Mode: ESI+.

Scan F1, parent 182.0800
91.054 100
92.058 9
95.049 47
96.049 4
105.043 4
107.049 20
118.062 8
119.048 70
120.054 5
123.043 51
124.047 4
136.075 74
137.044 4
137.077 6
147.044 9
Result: [M+H]+ of Tyrosine (C9H11NO3); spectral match. O=C(O)C(N)Cc1ccc(O)cc1. Class: Organic acids and derivatives > Carboxylic acids and derivatives. Retention time: 21 s.
Peak assignments: 91.054 C7H7+ benzyl/tropylium; 95.049 C6H7O+ loss of C3H5NO2; 119.048 C8H7O+ loss of CH5NO2; 123.043 C7H7O2+ loss of C2H5NO; 136.075 C8H10NO+ tyrosine immonium; 147.044 C9H7O2+ loss of H2O + NH3

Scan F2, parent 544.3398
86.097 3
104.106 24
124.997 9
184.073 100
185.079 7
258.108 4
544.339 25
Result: [M+H]+ of LPC 20:4, C28H50NO7P (rule-based lipid annotation). Retention time: 380 s.
Peak assignments: 104.106 C5H14NO+; 124.997 C2H6O4P+; 185.079 C9H13O4+; 544.339 C28H51NO7P+ precursor

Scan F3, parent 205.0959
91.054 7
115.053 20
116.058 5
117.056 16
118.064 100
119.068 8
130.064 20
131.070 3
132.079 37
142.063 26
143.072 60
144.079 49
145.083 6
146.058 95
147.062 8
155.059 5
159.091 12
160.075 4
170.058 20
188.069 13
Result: C11H12N2O2, seen as [M+H]+. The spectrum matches Tryptophan, NC(Cc1c[nH]c2ccccc12)C(=O)O (MSI level 2). Belongs to Organoheterocyclic compounds / Indoles and derivatives. Retention time: 58 s.
Peak assignments: 91.054 C7H7+; 115.053 C9H7+ loss of C2H6N2O2; 118.064 C8H8N+ loss of C3H5NO2; 130.064 C9H8N+ indolylmethyl (quinolinium); 132.079 C9H10N+ loss of C2H3NO2; 142.063 C10H8N+ loss of CH5NO2; 144.079 C10H10N+ loss of CH3NO2; 146.058 C9H8NO+ loss of C2H5NO; 159.091 C10H11N2+ tryptophan immonium; 170.058 C11H8NO+ loss of H2O + NH3; 188.069 C11H10NO2+ loss of NH3

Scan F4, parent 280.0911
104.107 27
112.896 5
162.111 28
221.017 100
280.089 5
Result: C8H20NO6P, seen as [M+Na]+; assigned to Glycero-3-phosphocholine, C[N+](C)(C)CCOP(=O)([O-])OCC(O)CO. Likely class: Glycerophospholipids. Retention time: 14 s.
Chance of each structure for C8H20NO6P [M+Na]+: Glycero-3-phosphocholine, C[N+](C)(C)CCOP(=O)([O-])OCC(O)CO, p=0.94; something else, p=0.06
Peak assignments: 104.107 C5H14NO+ choline; 162.111 C7H16NO3+; 221.017 C5H11NaO6P+ loss of C3H9N; 280.089 C8H20NNaO6P+ precursor

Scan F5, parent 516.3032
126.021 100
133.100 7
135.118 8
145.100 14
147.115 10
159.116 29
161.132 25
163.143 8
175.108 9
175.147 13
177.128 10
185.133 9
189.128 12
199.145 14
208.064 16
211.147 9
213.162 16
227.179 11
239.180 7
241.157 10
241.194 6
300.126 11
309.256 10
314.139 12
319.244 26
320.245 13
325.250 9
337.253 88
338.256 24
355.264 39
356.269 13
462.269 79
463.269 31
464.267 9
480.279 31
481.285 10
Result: Putatively taurohyocholic acid (C26H45NO7S, [M+H]+): CC(CCC(=O)NCCS(=O)(=O)O)C1CCC2C3C(O)C(O)C4CC(O)CCC4(C)C3CCC12C. Compound class: Steroids and steroid derivatives. Retention time: 239 s.
Peak assignments: 126.021 C2H8NO3S+; 133.100 C10H13+; 135.118 C10H15+; 145.100 C11H13+; 147.115 C11H15+; 159.116 C12H15+; 161.132 C12H17+; 175.147 C13H19+; 199.145 C15H19+; 208.064 C7H14NO4S+; 211.147 C16H19+; 213.162 C16H21+; 241.157 C17H21O+; 241.194 C18H25+; 300.126 C14H22NO4S+; 314.139 C15H24NO4S+; 462.269 C26H40NO4S+ loss of 3 H2O; 463.269 C23H43O7S+ loss of C3H3N; 464.267 C22H42NO7S+ loss of C4H4; 480.279 C26H42NO5S+ loss of 2 H2O

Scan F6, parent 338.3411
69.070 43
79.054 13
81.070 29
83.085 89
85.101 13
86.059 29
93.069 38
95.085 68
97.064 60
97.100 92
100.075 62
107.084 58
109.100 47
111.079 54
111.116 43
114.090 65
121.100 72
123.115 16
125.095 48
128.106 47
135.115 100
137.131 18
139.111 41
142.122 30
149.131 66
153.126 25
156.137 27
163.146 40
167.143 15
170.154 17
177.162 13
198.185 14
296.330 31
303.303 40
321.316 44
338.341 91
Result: FA 22:1 amide, C22H43NO, [M+H]+ (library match). Class: fatty acid amide. Retention time: 555 s.
Peak assignments: 69.070 C5H9+; 81.070 C6H9+; 83.085 C6H11+; 85.101 C6H13+; 86.059 C4H8NO+; 93.069 C7H9+; 95.085 C7H11+; 97.064 C6H9O+; 97.100 C7H13+; 100.075 C5H10NO+; 107.084 C8H11+; 109.100 C8H13+; 111.079 C7H11O+; 111.116 C8H15+; 114.090 C6H12NO+; 121.100 C9H13+; 123.115 C9H15+; 125.095 C8H13O+; 128.106 C7H14NO+; 135.115 C10H15+; 137.131 C10H17+; 139.111 C9H15O+; 142.122 C8H16NO+; 149.131 C11H17+; 153.126 C10H17O+; 156.137 C9H18NO+; 163.146 C12H19+; 167.143 C11H19O+; 170.154 C10H20NO+; 177.162 C13H21+; 198.185 C12H24NO+; 303.303 C22H39+ loss of H2O + NH3; 321.316 C22H41O+ loss of NH3; 338.341 C22H44NO+ precursor

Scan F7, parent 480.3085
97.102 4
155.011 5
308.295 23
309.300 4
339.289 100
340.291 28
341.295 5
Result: LPE 18:1, C23H46NO7P, [M+H]+; lysophosphatidylethanolamine by its class-specific fragments. The chain is known only by its carbons and double bonds. Retention time: 398 s.
Peak assignments: 308.295 C20H38NO+; 339.289 C21H39O3+

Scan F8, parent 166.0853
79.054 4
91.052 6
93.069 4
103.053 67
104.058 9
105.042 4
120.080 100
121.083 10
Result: Phenylalanine, C9H11NO2, [M+H]+, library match (level 2). SMILES NC(Cc1ccccc1)C(=O)O. Belongs to Carboxylic acids and derivatives. Retention time: 30 s.
Peak assignments: 79.054 C6H7+ loss of C3H5NO2; 91.052 C7H7+ benzyl/tropylium; 93.069 C7H9+ loss of C2H3NO2; 103.053 C8H7+ loss of CH5NO2; 120.080 C8H10N+ phenylalanine immonium

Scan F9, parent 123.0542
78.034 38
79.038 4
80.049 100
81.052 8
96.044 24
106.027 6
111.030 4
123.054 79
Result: C6H6N2O, seen as [M+H]+; assigned to Nicotinamide, NC(=O)c1cccnc1. Likely class: Pyridines and derivatives. Retention time: 19 s.
Chance of each structure for C6H6N2O [M+H]+: Nicotinamide, NC(=O)c1cccnc1, p=0.95; something else, p=0.05
Peak assignments: 78.034 C5H4N+ loss of CH3NO; 80.049 C5H6N+ loss of HNCO; 96.044 C5H6NO+ loss of HCN; 106.027 C6H4NO+ loss of NH3; 123.054 C6H7N2O+ precursor

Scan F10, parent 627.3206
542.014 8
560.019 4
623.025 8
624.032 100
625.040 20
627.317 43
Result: No annotation. Retention time: 207 s.

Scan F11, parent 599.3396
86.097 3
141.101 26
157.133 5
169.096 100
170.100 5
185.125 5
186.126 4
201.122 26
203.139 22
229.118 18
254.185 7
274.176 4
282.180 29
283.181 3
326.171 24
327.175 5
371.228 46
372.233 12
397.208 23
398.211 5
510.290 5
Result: Ion C27H47N6O9+, likely [M+H]+ of C27H46N6O9; structure open. Likely class: Polypeptides. Retention time: 199 s.
Peak assignments: 141.101 C7H13N2O+; 157.133 C8H17N2O+; 169.096 C8H13N2O2+; 201.122 C9H17N2O3+; 203.139 C9H19N2O3+; 254.185 C13H24N3O2+; 282.180 C14H24N3O3+; 397.208 C18H29N4O6+; 510.290 C24H40N5O7+ loss of C3H7NO2

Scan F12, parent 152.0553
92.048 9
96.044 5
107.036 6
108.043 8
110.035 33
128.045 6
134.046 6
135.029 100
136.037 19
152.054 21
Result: Ion formula C5H6N5O+; adduct and structure open. Likely class: Imidazopyrimidines. Retention time: 23 s.
Peak assignments: 107.036 C4H3N4+ loss of CH3NO; 110.035 C4H4N3O+ loss of CH2N2; 134.046 C5H4N5+ loss of H2O; 135.029 C5H3N4O+ loss of NH3; 152.054 C5H6N5O+ precursor

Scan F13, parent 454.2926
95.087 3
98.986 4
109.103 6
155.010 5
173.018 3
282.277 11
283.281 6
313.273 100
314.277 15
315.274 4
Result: Lipid: LPE 16:0 (C21H44NO7P, [M+H]+). Retention time: 388 s.
Peak assignments: 282.277 C18H36NO+; 313.273 C19H37O3+

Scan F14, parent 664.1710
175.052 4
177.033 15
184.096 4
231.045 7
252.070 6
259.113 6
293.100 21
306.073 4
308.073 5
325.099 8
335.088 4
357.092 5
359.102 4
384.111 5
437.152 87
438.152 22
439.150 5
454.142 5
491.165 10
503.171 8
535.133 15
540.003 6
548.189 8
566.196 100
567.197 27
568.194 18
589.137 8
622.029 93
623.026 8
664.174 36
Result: Unknown. Retention time: 42 s.

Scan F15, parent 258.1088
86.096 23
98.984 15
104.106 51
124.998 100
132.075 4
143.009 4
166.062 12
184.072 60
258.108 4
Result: [M+H]+ of Glycero-3-phosphocholine (C8H20NO6P); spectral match. C[N+](C)(C)CCOP(=O)([O-])OCC(O)CO. (Lipids and lipid-like molecules / Glycerophospholipids). Retention time: 16 s.
Peak assignments: 86.096 C5H12N+; 98.984 H4O4P+; 104.106 C5H14NO+ choline; 124.998 C2H6O4P+; 166.062 C5H13NO3P+ loss of C3H8O3; 184.072 C5H15NO4P+ phosphocholine head group; 258.108 C8H21NO6P+ precursor

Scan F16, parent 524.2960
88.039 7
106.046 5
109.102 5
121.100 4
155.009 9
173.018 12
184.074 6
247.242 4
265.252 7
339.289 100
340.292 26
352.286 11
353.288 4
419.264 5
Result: Tentative: LPS 18:1 (C24H46NO9P, [M+H]+). Compound class: lysophosphatidylserine. Retention time: 393 s.
Peak assignments: 88.039 C3H6NO2+; 109.102 C8H13+; 121.100 C9H13+; 155.009 C3H8O5P+; 265.252 C18H33O+; 339.289 C21H39O3+; 352.286 C21H38NO3+

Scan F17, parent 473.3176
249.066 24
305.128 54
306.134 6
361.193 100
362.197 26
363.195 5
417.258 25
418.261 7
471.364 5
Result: Ion C29H46O3P+, likely [M+H]+ of C29H45O3P; structure open. Likely class: Benzene and substituted derivatives. Retention time: 560 s.
Chance of each structure for C29H45O3P [M+H]+: CC(C)(C)c1ccc(OP(C)(=O)Oc2ccc(C(C)(C)C)cc2C(C)(C)C)c(C(C)(C)C)c1, p=0.25; bis(2,4-ditert-butylphenyl) methyl phosphite, COP(Oc1ccc(C(C)(C)C)cc1C(C)(C)C)Oc1ccc(C(C)(C)C)cc1C(C)(C)C, p=0.14; Cc1cc(C(C)(C)C)c(OP(O)Oc2ccc(C(C)(C)C)cc2C(C)(C)C)c(C(C)(C)C)c1, p=0.11; something else, p=0.50
Peak assignments: 305.128 C17H22O3P+; 361.193 C21H30O3P+; 417.258 C25H38O3P+ loss of C4H8

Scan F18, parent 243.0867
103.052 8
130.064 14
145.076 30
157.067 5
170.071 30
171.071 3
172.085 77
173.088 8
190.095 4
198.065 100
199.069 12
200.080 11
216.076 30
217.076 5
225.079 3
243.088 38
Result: Putatively lumichrome (C12H10N4O2, [M+H]+): Cc1cc2nc3[nH]c(=O)[nH]c(=O)c3nc2cc1C. (Organoheterocyclic compounds > Pteridines and derivatives). Retention time: 211 s.
Peak assignments: 103.052 C8H7+; 130.064 C9H8N+; 145.076 C9H9N2+ loss of C3H2N2O2; 170.071 C10H8N3+ loss of C2H3NO2; 172.085 C10H10N3+ loss of C2HNO2; 198.065 C11H8N3O+ loss of CH3NO; 200.080 C11H10N3O+ loss of HNCO; 216.076 C11H10N3O2+ loss of HCN; 243.088 C12H11N4O2+ precursor

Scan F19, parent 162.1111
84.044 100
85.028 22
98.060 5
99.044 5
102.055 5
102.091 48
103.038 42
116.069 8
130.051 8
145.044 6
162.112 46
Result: Ion formula C7H16NO3+; adduct and structure open. Retention time: 16 s.
Peak assignments: 84.044 C4H6NO+ loss of C3H10O2; 85.028 C4H5O2+ loss of C3H11NO; 98.060 C5H8NO+ loss of C2H8O2; 99.044 C5H7O2+ loss of C2H9NO; 102.055 C4H8NO2+ loss of C3H8O; 102.091 C5H12NO+ loss of C2H4O2; 103.038 C4H7O3+ loss of C3H9N; 116.069 C5H10NO2+ loss of C2H6O; 162.112 C7H16NO3+ precursor

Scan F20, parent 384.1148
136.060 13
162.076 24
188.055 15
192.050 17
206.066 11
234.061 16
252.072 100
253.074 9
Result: Neutral formula C14H17N5O8 ([M+H]+); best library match S-N6-succinyladenosine, SMILES O=C(O)CC(Nc1ncnc2c1ncn2C1OC(CO)C(O)C1O)C(=O)O. Belongs to Purine nucleosides. Retention time: 42 s.
Peak assignments: 252.072 C9H10N5O4+

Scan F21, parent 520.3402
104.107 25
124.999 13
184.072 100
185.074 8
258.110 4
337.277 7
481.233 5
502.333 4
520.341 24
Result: [M+H]+ of LPC 18:2, C26H50NO7P (rule-based lipid annotation). Retention time: 378 s.
Peak assignments: 104.107 C5H14NO+; 124.999 C2H6O4P+; 184.072 C5H15NO4P+; 520.341 C26H51NO7P+ precursor

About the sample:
Source: Mus musculus
MS platform: impact
Study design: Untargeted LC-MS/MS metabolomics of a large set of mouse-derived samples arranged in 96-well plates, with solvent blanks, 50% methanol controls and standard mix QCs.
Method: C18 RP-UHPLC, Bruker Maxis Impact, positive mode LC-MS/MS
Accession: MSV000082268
